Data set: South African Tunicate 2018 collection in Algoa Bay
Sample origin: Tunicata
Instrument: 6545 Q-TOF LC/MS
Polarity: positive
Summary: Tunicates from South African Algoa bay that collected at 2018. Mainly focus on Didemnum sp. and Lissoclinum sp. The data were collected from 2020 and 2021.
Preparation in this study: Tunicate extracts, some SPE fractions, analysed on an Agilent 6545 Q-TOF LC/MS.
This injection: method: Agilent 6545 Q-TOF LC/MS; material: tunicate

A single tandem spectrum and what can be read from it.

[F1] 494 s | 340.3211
340.321 (100, C21H42NO2+ precursor), 156.924 (2), 88.039 (40, C3H6NO2+), 85.101 (6, C6H13+), 82.987 (2), 80.980 (2)
Interpretation: The ion is C21H42NO2+.
